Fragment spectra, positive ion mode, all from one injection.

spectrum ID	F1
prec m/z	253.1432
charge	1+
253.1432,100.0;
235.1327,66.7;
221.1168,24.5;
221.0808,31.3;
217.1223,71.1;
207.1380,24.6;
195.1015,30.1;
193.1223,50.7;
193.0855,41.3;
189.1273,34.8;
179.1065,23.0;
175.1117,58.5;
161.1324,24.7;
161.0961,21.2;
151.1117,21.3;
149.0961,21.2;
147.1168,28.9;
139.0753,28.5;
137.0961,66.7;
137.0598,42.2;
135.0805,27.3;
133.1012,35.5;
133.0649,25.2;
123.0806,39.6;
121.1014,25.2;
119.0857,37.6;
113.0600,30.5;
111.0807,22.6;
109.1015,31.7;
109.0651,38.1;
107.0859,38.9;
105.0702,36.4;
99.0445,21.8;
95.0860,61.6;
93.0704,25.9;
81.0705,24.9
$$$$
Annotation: Ion formula C14H21O4+; adduct and structure open. RT = 391 s.
Peaks: 81.0705 = C6H9+; 93.0704 = C7H9+; 95.0860 = C7H11+; 99.0445 = C5H7O2+; 105.0702 = C8H9+; 107.0859 = C8H11+; 109.0651 = C7H9O+; 109.1015 = C8H13+; 111.0807 = C7H11O+; 113.0600 = C6H9O2+; 119.0857 = C9H11+; 133.0649 = C9H9O+; 135.0805 = C9H11O+; 137.0598 = C8H9O2+; 137.0961 = C9H13O+; 139.0753 = C8H11O2+; 147.1168 = C11H15+; 149.0961 = C10H13O+; 151.1117 = C10H15O+; 161.0961 = C11H13O+ loss of C3H8O3; 161.1324 = C12H17+ loss of C2H4O4; 175.1117 = C12H15O+ loss of C2H6O3; 179.1065 = C11H15O2+ loss of C3H6O2; 189.1273 = C13H17O+ loss of CH2O2 + H2O; 193.0855 = C11H13O3+ loss of C3H8O; 193.1223 = C12H17O2+ loss of C2H4O2; 195.1015 = C11H15O3+ loss of C3H6O; 207.1380 = C13H19O2+ loss of CH2O2; 217.1223 = C14H17O2+ loss of 2 H2O; 221.1168 = C13H17O3+ loss of CH4O; 235.1327 = C14H19O3+ loss of H2O; 253.1432 = C14H21O4+ precursor

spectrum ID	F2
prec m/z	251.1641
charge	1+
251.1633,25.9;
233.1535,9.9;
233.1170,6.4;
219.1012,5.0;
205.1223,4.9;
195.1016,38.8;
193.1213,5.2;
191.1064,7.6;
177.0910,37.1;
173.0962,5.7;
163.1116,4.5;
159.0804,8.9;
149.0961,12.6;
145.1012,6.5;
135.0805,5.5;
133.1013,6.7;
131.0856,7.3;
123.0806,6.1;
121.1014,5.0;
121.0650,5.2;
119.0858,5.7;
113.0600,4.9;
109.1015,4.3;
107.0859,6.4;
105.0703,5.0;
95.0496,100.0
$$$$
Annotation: Ion formula C15H23O3+; adduct and structure open. RT = 378 s.
Peaks: 95.0496 = C6H7O+; 105.0703 = C8H9+; 107.0859 = C8H11+; 109.1015 = C8H13+; 113.0600 = C6H9O2+; 119.0858 = C9H11+; 121.0650 = C8H9O+; 131.0856 = C10H11+; 135.0805 = C9H11O+; 145.1012 = C11H13+; 149.0961 = C10H13O+; 163.1116 = C11H15O+ loss of C4H8O2; 173.0962 = C12H13O+ loss of C3H10O2; 177.0910 = C11H13O2+ loss of C4H10O; 191.1064 = C12H15O2+ loss of C3H8O; 195.1016 = C11H15O3+ loss of C4H8; 205.1223 = C13H17O2+ loss of C2H6O; 233.1535 = C15H21O2+ loss of H2O; 251.1633 = C15H23O3+ precursor

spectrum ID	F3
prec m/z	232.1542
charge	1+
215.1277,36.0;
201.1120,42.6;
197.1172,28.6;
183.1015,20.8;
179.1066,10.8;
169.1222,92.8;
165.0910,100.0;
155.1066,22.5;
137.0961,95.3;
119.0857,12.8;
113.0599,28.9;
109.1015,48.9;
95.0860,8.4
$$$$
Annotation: Ion formula C11H22NO4+; adduct and structure open. RT = 389 s.
Peaks: 95.0860 = C7H11+; 109.1015 = C8H13+; 113.0599 = C6H9O2+; 119.0857 = C9H11+; 137.0961 = C9H13O+ loss of C2H9NO3; 155.1066 = C9H15O2+ loss of C2H7NO2; 165.0910 = C10H13O2+ loss of CH9NO2; 169.1222 = C10H17O2+ loss of CH5NO2; 179.1066 = C11H15O2+ loss of 2 H2O + NH3; 183.1015 = C10H15O3+ loss of CH7NO; 197.1172 = C11H17O3+ loss of H2O + NH3; 201.1120 = C10H17O4+ loss of CH5N; 215.1277 = C11H19O4+ loss of NH3

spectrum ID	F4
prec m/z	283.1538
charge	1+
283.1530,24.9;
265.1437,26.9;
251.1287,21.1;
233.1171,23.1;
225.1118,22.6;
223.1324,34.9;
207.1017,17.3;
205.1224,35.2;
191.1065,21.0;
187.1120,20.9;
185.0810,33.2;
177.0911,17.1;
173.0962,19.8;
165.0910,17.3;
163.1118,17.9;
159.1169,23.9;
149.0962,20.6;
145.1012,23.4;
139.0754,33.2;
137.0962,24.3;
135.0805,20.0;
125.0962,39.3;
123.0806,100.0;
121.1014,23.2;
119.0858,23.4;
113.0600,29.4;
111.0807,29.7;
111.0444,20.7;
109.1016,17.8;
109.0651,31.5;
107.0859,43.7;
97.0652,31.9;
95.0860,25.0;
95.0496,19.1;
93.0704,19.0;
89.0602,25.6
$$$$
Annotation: C15H23O5+; most likely C15H22O5 as [M+H]+. No structure assigned. RT = 393 s.
Peaks: 89.0602 = C4H9O2+; 93.0704 = C7H9+; 95.0496 = C6H7O+; 95.0860 = C7H11+; 97.0652 = C6H9O+; 107.0859 = C8H11+; 109.0651 = C7H9O+; 109.1016 = C8H13+; 111.0444 = C6H7O2+; 111.0807 = C7H11O+; 113.0600 = C6H9O2+; 119.0858 = C9H11+; 125.0962 = C8H13O+; 135.0805 = C9H11O+; 137.0962 = C9H13O+; 139.0754 = C8H11O2+; 145.1012 = C11H13+; 149.0962 = C10H13O+; 159.1169 = C12H15+; 163.1118 = C11H15O+; 165.0910 = C10H13O2+; 173.0962 = C12H13O+; 177.0911 = C11H13O2+; 185.0810 = C9H13O4+ loss of C6H10O; 187.1120 = C13H15O+ loss of C2H8O4; 191.1065 = C12H15O2+ loss of C3H8O3; 205.1224 = C13H17O2+ loss of C2H6O3; 207.1017 = C12H15O3+ loss of C3H8O2; 223.1324 = C13H19O3+ loss of C2H4O2; 225.1118 = C12H17O4+ loss of C3H6O; 233.1171 = C14H17O3+ loss of CH6O2; 251.1287 = C14H19O4+ loss of CH4O; 265.1437 = C15H21O4+ loss of H2O; 283.1530 = C15H23O5+ precursor

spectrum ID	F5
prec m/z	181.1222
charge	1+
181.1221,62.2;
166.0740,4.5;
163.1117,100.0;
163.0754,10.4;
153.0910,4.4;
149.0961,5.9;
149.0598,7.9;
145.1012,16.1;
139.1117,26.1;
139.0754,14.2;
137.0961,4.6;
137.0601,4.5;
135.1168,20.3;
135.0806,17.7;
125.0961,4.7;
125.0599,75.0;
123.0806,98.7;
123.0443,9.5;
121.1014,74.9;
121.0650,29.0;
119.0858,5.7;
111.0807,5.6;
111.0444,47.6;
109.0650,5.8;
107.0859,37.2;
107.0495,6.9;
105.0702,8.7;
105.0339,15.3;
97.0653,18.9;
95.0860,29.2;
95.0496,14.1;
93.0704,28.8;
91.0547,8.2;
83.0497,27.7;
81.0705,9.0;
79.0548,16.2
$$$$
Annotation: Ion formula C11H17O2+; adduct and structure open. RT = 372 s.
Peaks: 79.0548 = C6H7+; 81.0705 = C6H9+; 83.0497 = C5H7O+ loss of C6H10O; 91.0547 = C7H7+ loss of C4H10O2; 93.0704 = C7H9+ loss of C4H8O2; 95.0496 = C6H7O+ loss of C5H10O; 95.0860 = C7H11+ loss of C4H6O2; 97.0653 = C6H9O+ loss of C5H8O; 105.0702 = C8H9+ loss of C3H8O2; 107.0495 = C7H7O+ loss of C4H10O; 107.0859 = C8H11+ loss of C3H6O2; 109.0650 = C7H9O+ loss of C4H8O; 111.0444 = C6H7O2+ loss of C5H10; 111.0807 = C7H11O+ loss of C4H6O; 119.0858 = C9H11+ loss of C2H6O2; 121.0650 = C8H9O+ loss of C3H8O; 123.0443 = C7H7O2+ loss of C4H10; 125.0599 = C7H9O2+ loss of C4H8; 125.0961 = C8H13O+ loss of C3H4O; 135.0806 = C9H11O+ loss of C2H6O; 135.1168 = C10H15+ loss of CH2O2; 137.0601 = C8H9O2+ loss of C3H8; 137.0961 = C9H13O+ loss of C2H4O; 139.0754 = C8H11O2+ loss of C3H6; 139.1117 = C9H15O+ loss of C2H2O; 145.1012 = C11H13+ loss of 2 H2O; 149.0961 = C10H13O+ loss of CH4O; 153.0910 = C9H13O2+ loss of C2H4; 163.1117 = C11H15O+ loss of H2O; 181.1221 = C11H17O2+ precursor

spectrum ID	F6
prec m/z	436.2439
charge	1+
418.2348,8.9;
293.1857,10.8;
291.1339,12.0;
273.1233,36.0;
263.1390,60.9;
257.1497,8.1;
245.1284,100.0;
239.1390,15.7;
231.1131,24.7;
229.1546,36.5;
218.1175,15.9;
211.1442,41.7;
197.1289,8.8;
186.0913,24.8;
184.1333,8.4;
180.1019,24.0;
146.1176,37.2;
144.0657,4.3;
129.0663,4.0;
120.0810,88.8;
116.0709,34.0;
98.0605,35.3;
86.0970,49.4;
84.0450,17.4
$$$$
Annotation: C22H34N3O6+; most likely C22H33N3O6 as [M+H]+. No structure assigned. RT = 373 s.
Peaks: 84.0450 = C4H6NO+; 86.0970 = C5H12N+; 98.0605 = C5H8NO+; 116.0709 = C5H10NO2+; 120.0810 = C8H10N+; 129.0663 = C5H9N2O2+; 144.0657 = C6H10NO3+; 146.1176 = C7H16NO2+; 180.1019 = C10H14NO2+; 184.1333 = C10H18NO2+; 186.0913 = C12H12NO+; 197.1289 = C10H17N2O2+; 211.1442 = C11H19N2O2+; 218.1175 = C13H16NO2+; 229.1546 = C11H21N2O3+; 231.1131 = C13H15N2O2+; 239.1390 = C12H19N2O3+; 245.1284 = C14H17N2O2+; 257.1497 = C12H21N2O4+; 263.1390 = C14H19N2O3+; 273.1233 = C15H17N2O3+; 291.1339 = C15H19N2O4+; 293.1857 = C16H25N2O3+; 418.2348 = C22H32N3O5+ loss of H2O

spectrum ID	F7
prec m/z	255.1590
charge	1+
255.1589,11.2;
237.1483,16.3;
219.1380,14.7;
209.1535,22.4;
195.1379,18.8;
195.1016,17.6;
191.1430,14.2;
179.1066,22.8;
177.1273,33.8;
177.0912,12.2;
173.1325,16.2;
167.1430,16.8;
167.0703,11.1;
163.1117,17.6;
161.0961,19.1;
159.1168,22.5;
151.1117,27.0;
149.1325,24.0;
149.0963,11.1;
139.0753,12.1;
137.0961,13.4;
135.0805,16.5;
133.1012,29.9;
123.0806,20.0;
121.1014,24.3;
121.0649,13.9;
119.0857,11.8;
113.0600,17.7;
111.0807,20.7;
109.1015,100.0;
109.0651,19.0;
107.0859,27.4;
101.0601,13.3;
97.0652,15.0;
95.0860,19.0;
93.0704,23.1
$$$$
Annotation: C14H23O4+; most likely C14H22O4 as [M+H]+. No structure assigned. RT = 388 s.
Peaks: 93.0704 = C7H9+; 95.0860 = C7H11+; 97.0652 = C6H9O+; 101.0601 = C5H9O2+; 107.0859 = C8H11+; 109.0651 = C7H9O+; 109.1015 = C8H13+; 111.0807 = C7H11O+; 113.0600 = C6H9O2+; 119.0857 = C9H11+; 121.0649 = C8H9O+; 135.0805 = C9H11O+; 137.0961 = C9H13O+; 139.0753 = C8H11O2+; 149.0963 = C10H13O+; 149.1325 = C11H17+; 151.1117 = C10H15O+; 159.1168 = C12H15+ loss of C2H8O4; 161.0961 = C11H13O+ loss of C3H10O3; 163.1117 = C11H15O+ loss of C3H8O3; 167.0703 = C9H11O3+ loss of C5H12O; 167.1430 = C11H19O+ loss of C3H4O3; 173.1325 = C13H17+ loss of CH6O4; 177.0912 = C11H13O2+ loss of C3H10O2; 177.1273 = C12H17O+ loss of C2H6O3; 179.1066 = C11H15O2+ loss of C3H8O2; 191.1430 = C13H19O+ loss of CH2O2 + H2O; 195.1016 = C11H15O3+ loss of C3H8O; 195.1379 = C12H19O2+ loss of C2H4O2; 209.1535 = C13H21O2+ loss of CH2O2; 219.1380 = C14H19O2+ loss of 2 H2O; 237.1483 = C14H21O3+ loss of H2O; 255.1589 = C14H23O4+ precursor
Chance of each structure for C14H22O4 [M+H]+: CC1CCC2C(C)(O)OC3OC4(C)CCC1C32O4 (0.10); CC1CCC2C(C)OC3OC4(C)CCC1C32OO4 (0.05); none of these (0.85)

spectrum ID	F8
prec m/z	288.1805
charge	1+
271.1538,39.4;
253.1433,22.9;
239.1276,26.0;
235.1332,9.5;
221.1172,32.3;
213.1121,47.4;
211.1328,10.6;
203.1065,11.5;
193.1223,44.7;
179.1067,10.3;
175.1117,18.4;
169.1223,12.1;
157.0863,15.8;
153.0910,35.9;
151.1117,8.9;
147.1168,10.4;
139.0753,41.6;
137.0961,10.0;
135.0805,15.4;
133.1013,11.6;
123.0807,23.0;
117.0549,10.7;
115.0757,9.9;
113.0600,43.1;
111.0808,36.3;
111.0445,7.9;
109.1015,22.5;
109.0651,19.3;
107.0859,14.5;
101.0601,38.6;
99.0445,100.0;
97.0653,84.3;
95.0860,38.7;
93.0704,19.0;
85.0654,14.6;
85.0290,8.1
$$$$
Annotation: Ion formula C14H26NO5+; adduct and structure open. RT = 387 s.
Peaks: 85.0290 = C4H5O2+; 85.0654 = C5H9O+; 93.0704 = C7H9+; 95.0860 = C7H11+; 97.0653 = C6H9O+; 99.0445 = C5H7O2+; 101.0601 = C5H9O2+; 107.0859 = C8H11+; 109.0651 = C7H9O+; 109.1015 = C8H13+; 111.0445 = C6H7O2+; 111.0808 = C7H11O+; 113.0600 = C6H9O2+; 115.0757 = C6H11O2+; 117.0549 = C5H9O3+; 135.0805 = C9H11O+; 137.0961 = C9H13O+; 139.0753 = C8H11O2+; 147.1168 = C11H15+; 151.1117 = C10H15O+; 153.0910 = C9H13O2+; 157.0863 = C8H13O3+; 169.1223 = C10H17O2+; 175.1117 = C12H15O+; 179.1067 = C11H15O2+; 193.1223 = C12H17O2+ loss of C2H9NO3; 203.1065 = C13H15O2+ loss of CH11NO3; 211.1328 = C12H19O3+ loss of C2H7NO2; 213.1121 = C11H17O4+ loss of C3H9NO; 221.1172 = C13H17O3+ loss of CH9NO2; 235.1332 = C14H19O3+ loss of 2 H2O + NH3; 239.1276 = C13H19O4+ loss of CH7NO; 253.1433 = C14H21O4+ loss of H2O + NH3; 271.1538 = C14H23O5+ loss of NH3

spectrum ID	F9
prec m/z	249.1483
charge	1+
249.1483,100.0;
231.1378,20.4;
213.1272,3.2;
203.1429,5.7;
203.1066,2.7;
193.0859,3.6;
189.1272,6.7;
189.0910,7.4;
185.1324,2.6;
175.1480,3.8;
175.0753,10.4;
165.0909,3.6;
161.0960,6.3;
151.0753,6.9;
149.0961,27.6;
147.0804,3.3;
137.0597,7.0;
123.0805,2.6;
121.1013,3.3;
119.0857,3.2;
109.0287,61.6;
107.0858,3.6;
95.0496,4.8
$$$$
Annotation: Ion formula C15H21O3+; adduct and structure open. RT = 389 s.
Peaks: 95.0496 = C6H7O+; 107.0858 = C8H11+; 109.0287 = C6H5O2+; 119.0857 = C9H11+; 137.0597 = C8H9O2+; 147.0804 = C10H11O+; 149.0961 = C10H13O+; 151.0753 = C9H11O2+ loss of C6H10O; 161.0960 = C11H13O+ loss of C4H8O2; 165.0909 = C10H13O2+ loss of C5H8O; 175.0753 = C11H11O2+ loss of C4H10O; 175.1480 = C13H19+ loss of C2H2O3; 185.1324 = C14H17+ loss of CH2O2 + H2O; 189.0910 = C12H13O2+ loss of C3H8O; 189.1272 = C13H17O+ loss of C2H4O2; 193.0859 = C11H13O3+ loss of C4H8; 203.1066 = C13H15O2+ loss of C2H6O; 203.1429 = C14H19O+ loss of CH2O2; 213.1272 = C15H17O+ loss of 2 H2O; 231.1378 = C15H19O2+ loss of H2O; 249.1483 = C15H21O3+ precursor

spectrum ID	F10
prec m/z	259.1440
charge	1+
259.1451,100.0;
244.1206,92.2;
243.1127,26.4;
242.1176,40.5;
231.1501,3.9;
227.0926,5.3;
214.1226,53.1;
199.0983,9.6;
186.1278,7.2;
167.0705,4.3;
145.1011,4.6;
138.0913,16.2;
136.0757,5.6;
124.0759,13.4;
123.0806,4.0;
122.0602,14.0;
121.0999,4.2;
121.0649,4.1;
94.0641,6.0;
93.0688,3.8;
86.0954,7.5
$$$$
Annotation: C15H19N2O2+; most likely C15H18N2O2 as [M+H]+. No structure assigned. RT = 393 s.
Peaks: 121.0649 = C8H9O+; 122.0602 = C7H8NO+; 124.0759 = C7H10NO+; 136.0757 = C8H10NO+; 138.0913 = C8H12NO+; 145.1011 = C11H13+; 186.1278 = C13H16N+ loss of C2H3NO2; 214.1226 = C14H16NO+ loss of CH3NO; 231.1501 = C14H19N2O+ loss of CO; 242.1176 = C15H16NO2+ loss of NH3; 243.1127 = C14H15N2O2+ loss of CH4; 244.1206 = C14H16N2O2+•; 259.1451 = C15H19N2O2+ precursor

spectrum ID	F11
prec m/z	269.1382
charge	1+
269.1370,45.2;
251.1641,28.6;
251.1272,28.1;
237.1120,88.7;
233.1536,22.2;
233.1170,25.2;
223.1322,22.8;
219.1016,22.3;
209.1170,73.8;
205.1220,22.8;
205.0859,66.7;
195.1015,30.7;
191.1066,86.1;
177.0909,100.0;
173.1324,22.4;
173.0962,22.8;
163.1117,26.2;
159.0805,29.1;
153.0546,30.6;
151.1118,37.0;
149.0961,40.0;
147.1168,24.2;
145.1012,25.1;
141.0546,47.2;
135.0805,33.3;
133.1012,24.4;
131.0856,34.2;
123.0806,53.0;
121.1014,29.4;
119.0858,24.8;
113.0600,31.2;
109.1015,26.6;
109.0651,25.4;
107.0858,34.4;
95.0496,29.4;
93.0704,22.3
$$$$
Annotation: Ion formula C14H21O5+; adduct and structure open. RT = 375 s.
Peaks: 93.0704 = C7H9+; 95.0496 = C6H7O+; 107.0858 = C8H11+; 109.0651 = C7H9O+; 109.1015 = C8H13+; 113.0600 = C6H9O2+; 119.0858 = C9H11+; 131.0856 = C10H11+; 135.0805 = C9H11O+; 141.0546 = C7H9O3+; 145.1012 = C11H13+; 147.1168 = C11H15+; 149.0961 = C10H13O+; 151.1118 = C10H15O+; 153.0546 = C8H9O3+; 159.0805 = C11H11O+; 163.1117 = C11H15O+; 173.0962 = C12H13O+ loss of C2H8O4; 173.1324 = C13H17+ loss of CH4O5; 177.0909 = C11H13O2+ loss of C3H8O3; 191.1066 = C12H15O2+ loss of C2H6O3; 195.1015 = C11H15O3+ loss of C3H6O2; 205.0859 = C12H13O3+ loss of C2H8O2; 205.1220 = C13H17O2+ loss of CH2O2 + H2O; 209.1170 = C12H17O3+ loss of C2H4O2; 219.1016 = C13H15O3+ loss of CH6O2; 233.1170 = C14H17O3+ loss of 2 H2O; 237.1120 = C13H17O4+ loss of CH4O; 269.1370 = C14H21O5+ precursor

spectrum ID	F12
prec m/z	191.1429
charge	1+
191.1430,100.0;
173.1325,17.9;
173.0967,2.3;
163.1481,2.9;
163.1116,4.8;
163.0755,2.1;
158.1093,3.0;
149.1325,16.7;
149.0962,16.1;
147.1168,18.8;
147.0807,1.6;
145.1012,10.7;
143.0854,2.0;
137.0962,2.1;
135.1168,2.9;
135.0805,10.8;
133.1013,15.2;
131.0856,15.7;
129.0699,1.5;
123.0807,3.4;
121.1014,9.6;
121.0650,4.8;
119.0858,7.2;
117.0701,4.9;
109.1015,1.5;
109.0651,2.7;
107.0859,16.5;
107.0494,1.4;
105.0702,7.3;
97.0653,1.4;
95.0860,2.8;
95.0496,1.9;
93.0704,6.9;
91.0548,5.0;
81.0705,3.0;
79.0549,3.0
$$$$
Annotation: Ion formula C13H19O+; adduct and structure open. RT = 372 s.
Peaks: 79.0549 = C6H7+; 81.0705 = C6H9+; 91.0548 = C7H7+; 93.0704 = C7H9+ loss of C6H10O; 95.0496 = C6H7O+ loss of C7H12; 95.0860 = C7H11+ loss of C6H8O; 97.0653 = C6H9O+ loss of C7H10; 105.0702 = C8H9+ loss of C5H10O; 107.0494 = C7H7O+ loss of C6H12; 107.0859 = C8H11+ loss of C5H8O; 109.0651 = C7H9O+ loss of C6H10; 109.1015 = C8H13+ loss of C5H6O; 117.0701 = C9H9+ loss of C4H10O; 119.0858 = C9H11+ loss of C4H8O; 121.0650 = C8H9O+ loss of C5H10; 129.0699 = C10H9+ loss of C3H10O; 131.0856 = C10H11+ loss of C3H8O; 135.0805 = C9H11O+ loss of C4H8; 135.1168 = C10H15+ loss of C3H4O; 137.0962 = C9H13O+ loss of C4H6; 143.0854 = C11H11+ loss of C2H8O; 145.1012 = C11H13+ loss of C2H6O; 147.0807 = C10H11O+ loss of C3H8; 147.1168 = C11H15+ loss of C2H4O; 149.0962 = C10H13O+ loss of C3H6; 149.1325 = C11H17+ loss of C2H2O; 158.1093 = C12H14+•; 163.1116 = C11H15O+ loss of C2H4; 163.1481 = C12H19+ loss of CO; 173.1325 = C13H17+ loss of H2O; 191.1430 = C13H19O+ precursor

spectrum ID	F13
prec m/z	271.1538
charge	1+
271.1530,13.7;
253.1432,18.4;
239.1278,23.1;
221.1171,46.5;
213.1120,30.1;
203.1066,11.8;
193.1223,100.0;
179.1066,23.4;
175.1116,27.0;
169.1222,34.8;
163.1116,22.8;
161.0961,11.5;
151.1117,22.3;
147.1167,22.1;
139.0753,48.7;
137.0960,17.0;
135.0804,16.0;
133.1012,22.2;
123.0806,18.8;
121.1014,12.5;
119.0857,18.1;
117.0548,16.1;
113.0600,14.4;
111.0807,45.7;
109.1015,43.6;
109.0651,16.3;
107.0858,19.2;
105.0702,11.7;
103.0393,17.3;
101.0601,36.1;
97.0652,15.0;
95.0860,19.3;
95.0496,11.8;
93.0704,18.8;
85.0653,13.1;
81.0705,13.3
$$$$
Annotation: Ion formula C14H23O5+; adduct and structure open. Co-elutes with F8, which gives this ion as a fragment: possibly formed in the source. RT = 391 s.
Peaks: 81.0705 = C6H9+; 85.0653 = C5H9O+; 93.0704 = C7H9+; 95.0496 = C6H7O+; 95.0860 = C7H11+; 97.0652 = C6H9O+; 101.0601 = C5H9O2+; 103.0393 = C4H7O3+; 105.0702 = C8H9+; 107.0858 = C8H11+; 109.0651 = C7H9O+; 109.1015 = C8H13+; 111.0807 = C7H11O+; 113.0600 = C6H9O2+; 117.0548 = C5H9O3+; 119.0857 = C9H11+; 135.0804 = C9H11O+; 137.0960 = C9H13O+; 139.0753 = C8H11O2+; 147.1167 = C11H15+; 151.1117 = C10H15O+; 161.0961 = C11H13O+; 163.1116 = C11H15O+; 169.1222 = C10H17O2+; 175.1116 = C12H15O+ loss of C2H8O4; 179.1066 = C11H15O2+ loss of C3H8O3; 193.1223 = C12H17O2+ loss of C2H6O3; 203.1066 = C13H15O2+ loss of CH8O3; 213.1120 = C11H17O4+ loss of C3H6O; 221.1171 = C13H17O3+ loss of CH6O2; 239.1278 = C13H19O4+ loss of CH4O; 253.1432 = C14H21O4+ loss of H2O; 271.1530 = C14H23O5+ precursor

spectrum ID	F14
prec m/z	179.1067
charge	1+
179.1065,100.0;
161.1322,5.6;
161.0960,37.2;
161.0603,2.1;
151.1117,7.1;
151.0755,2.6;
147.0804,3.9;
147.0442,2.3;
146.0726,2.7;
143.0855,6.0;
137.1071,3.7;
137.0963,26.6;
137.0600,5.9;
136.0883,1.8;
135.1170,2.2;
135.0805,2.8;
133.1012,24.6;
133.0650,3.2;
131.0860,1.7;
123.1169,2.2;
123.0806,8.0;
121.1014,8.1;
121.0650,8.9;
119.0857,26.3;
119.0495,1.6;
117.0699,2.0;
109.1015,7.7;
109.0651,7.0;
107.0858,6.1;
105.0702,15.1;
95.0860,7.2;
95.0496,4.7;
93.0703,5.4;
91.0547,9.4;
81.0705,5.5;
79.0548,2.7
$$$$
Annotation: Ion formula C11H15O2+; adduct and structure open. RT = 385 s.
Peaks: 79.0548 = C6H7+; 81.0705 = C6H9+ loss of C5H6O2; 91.0547 = C7H7+ loss of C4H8O2; 93.0703 = C7H9+ loss of C4H6O2; 95.0496 = C6H7O+ loss of C5H8O; 95.0860 = C7H11+ loss of C4H4O2; 105.0702 = C8H9+ loss of C3H6O2; 107.0858 = C8H11+ loss of C3H4O2; 109.0651 = C7H9O+ loss of C4H6O; 109.1015 = C8H13+ loss of C3H2O2; 117.0699 = C9H9+ loss of C2H6O2; 119.0495 = C8H7O+ loss of C3H8O; 119.0857 = C9H11+ loss of C2H4O2; 121.0650 = C8H9O+ loss of C3H6O; 123.1169 = C9H15+ loss of C2O2; 131.0860 = C10H11+ loss of CH4O2; 133.0650 = C9H9O+ loss of C2H6O; 135.0805 = C9H11O+ loss of C2H4O; 135.1170 = C10H15+ loss of CO2; 137.0600 = C8H9O2+ loss of C3H6; 137.0963 = C9H13O+ loss of C2H2O; 143.0855 = C11H11+ loss of 2 H2O; 147.0804 = C10H11O+ loss of CH4O; 151.0755 = C9H11O2+ loss of C2H4; 151.1117 = C10H15O+ loss of CO; 161.0960 = C11H13O+ loss of H2O; 179.1065 = C11H15O2+ precursor

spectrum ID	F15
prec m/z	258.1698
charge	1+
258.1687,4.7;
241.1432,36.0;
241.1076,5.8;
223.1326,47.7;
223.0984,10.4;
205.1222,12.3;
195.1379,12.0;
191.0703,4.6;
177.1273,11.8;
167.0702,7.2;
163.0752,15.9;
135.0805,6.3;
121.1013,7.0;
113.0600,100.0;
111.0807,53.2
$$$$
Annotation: Ion formula C13H24NO4+; adduct and structure open. RT = 373 s.
Peaks: 111.0807 = C7H11O+; 113.0600 = C6H9O2+; 135.0805 = C9H11O+; 163.0752 = C10H11O2+ loss of C3H13NO2; 177.1273 = C12H17O+ loss of CH7NO3; 195.1379 = C12H19O2+ loss of CH5NO2; 205.1222 = C13H17O2+ loss of 2 H2O + NH3; 223.1326 = C13H19O3+ loss of H2O + NH3; 241.1432 = C13H21O4+ loss of NH3; 258.1687 = C13H24NO4+ precursor

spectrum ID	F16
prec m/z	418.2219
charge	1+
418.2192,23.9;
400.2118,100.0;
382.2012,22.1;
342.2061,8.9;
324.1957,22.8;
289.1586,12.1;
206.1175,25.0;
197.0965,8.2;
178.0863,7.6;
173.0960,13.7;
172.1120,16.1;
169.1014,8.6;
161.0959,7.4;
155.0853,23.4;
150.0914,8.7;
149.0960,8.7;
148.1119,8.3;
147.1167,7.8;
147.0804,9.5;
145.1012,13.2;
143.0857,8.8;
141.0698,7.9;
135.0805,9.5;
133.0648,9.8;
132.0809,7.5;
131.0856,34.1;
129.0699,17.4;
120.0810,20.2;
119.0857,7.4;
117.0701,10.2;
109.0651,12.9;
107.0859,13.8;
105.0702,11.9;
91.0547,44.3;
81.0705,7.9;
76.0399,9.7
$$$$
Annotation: Ion formula C23H32NO6+; adduct and structure open. RT = 374 s.
Peaks: 76.0399 = C2H6NO2+; 81.0705 = C6H9+; 91.0547 = C7H7+; 105.0702 = C8H9+; 107.0859 = C8H11+; 109.0651 = C7H9O+; 117.0701 = C9H9+; 119.0857 = C9H11+; 120.0810 = C8H10N+; 129.0699 = C10H9+; 131.0856 = C10H11+; 132.0809 = C9H10N+; 133.0648 = C9H9O+; 135.0805 = C9H11O+; 141.0698 = C11H9+; 143.0857 = C11H11+; 145.1012 = C11H13+; 147.0804 = C10H11O+; 147.1167 = C11H15+; 148.1119 = C10H14N+; 149.0960 = C10H13O+; 150.0914 = C9H12NO+; 155.0853 = C12H11+; 161.0959 = C11H13O+; 169.1014 = C13H13+; 172.1120 = C12H14N+; 173.0960 = C12H13O+; 178.0863 = C10H12NO2+; 197.0965 = C14H13O+; 206.1175 = C12H16NO2+; 289.1586 = C21H21O+; 324.1957 = C21H26NO2+ loss of C2H6O4; 342.2061 = C21H28NO3+ loss of C2H4O3; 382.2012 = C23H28NO4+ loss of 2 H2O; 400.2118 = C23H30NO5+ loss of H2O; 418.2192 = C23H32NO6+ precursor

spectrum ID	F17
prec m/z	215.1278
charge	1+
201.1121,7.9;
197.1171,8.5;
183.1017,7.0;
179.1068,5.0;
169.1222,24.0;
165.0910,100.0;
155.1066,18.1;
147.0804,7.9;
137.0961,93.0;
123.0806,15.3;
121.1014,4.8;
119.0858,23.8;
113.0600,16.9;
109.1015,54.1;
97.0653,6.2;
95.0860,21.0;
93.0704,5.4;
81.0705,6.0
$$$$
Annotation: Ion formula C11H19O4+; adduct and structure open. RT = 380 s.
Peaks: 81.0705 = C6H9+; 93.0704 = C7H9+; 95.0860 = C7H11+; 97.0653 = C6H9O+; 109.1015 = C8H13+; 113.0600 = C6H9O2+; 119.0858 = C9H11+ loss of C2H8O4; 137.0961 = C9H13O+ loss of C2H6O3; 147.0804 = C10H11O+ loss of CH8O3; 155.1066 = C9H15O2+ loss of C2H4O2; 165.0910 = C10H13O2+ loss of CH6O2; 169.1222 = C10H17O2+ loss of CH2O2; 179.1068 = C11H15O2+ loss of 2 H2O; 183.1017 = C10H15O3+ loss of CH4O; 197.1171 = C11H17O3+ loss of H2O; 201.1121 = C10H17O4+ loss of CH2

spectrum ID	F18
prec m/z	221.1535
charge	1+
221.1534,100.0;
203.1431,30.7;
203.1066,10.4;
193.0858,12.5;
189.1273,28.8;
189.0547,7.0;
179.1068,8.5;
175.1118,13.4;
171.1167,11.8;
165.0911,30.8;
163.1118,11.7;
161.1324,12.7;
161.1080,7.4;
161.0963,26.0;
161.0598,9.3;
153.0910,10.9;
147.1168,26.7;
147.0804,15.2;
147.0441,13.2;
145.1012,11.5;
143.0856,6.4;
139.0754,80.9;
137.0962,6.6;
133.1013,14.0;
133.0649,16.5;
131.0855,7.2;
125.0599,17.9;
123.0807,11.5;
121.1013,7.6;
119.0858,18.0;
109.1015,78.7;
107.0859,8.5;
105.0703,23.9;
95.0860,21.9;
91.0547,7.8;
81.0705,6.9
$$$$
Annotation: Ion formula C14H21O2+; adduct and structure open. RT = 380 s.
Peaks: 81.0705 = C6H9+; 91.0547 = C7H7+; 95.0860 = C7H11+; 105.0703 = C8H9+; 107.0859 = C8H11+; 109.1015 = C8H13+; 119.0858 = C9H11+; 125.0599 = C7H9O2+ loss of C7H12; 131.0855 = C10H11+ loss of C4H10O2; 133.0649 = C9H9O+ loss of C5H12O; 137.0962 = C9H13O+ loss of C5H8O; 139.0754 = C8H11O2+ loss of C6H10; 143.0856 = C11H11+ loss of C3H10O2; 145.1012 = C11H13+ loss of C3H8O2; 147.0804 = C10H11O+ loss of C4H10O; 147.1168 = C11H15+ loss of C3H6O2; 153.0910 = C9H13O2+ loss of C5H8; 161.0963 = C11H13O+ loss of C3H8O; 161.1324 = C12H17+ loss of C2H4O2; 163.1118 = C11H15O+ loss of C3H6O; 165.0911 = C10H13O2+ loss of C4H8; 171.1167 = C13H15+ loss of CH6O2; 175.1118 = C12H15O+ loss of C2H6O; 179.1068 = C11H15O2+ loss of C3H6; 189.1273 = C13H17O+ loss of CH4O; 203.1431 = C14H19O+ loss of H2O; 221.1534 = C14H21O2+ precursor

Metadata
Source given for the study: environmental samples
Instrument: Q Exactive
Run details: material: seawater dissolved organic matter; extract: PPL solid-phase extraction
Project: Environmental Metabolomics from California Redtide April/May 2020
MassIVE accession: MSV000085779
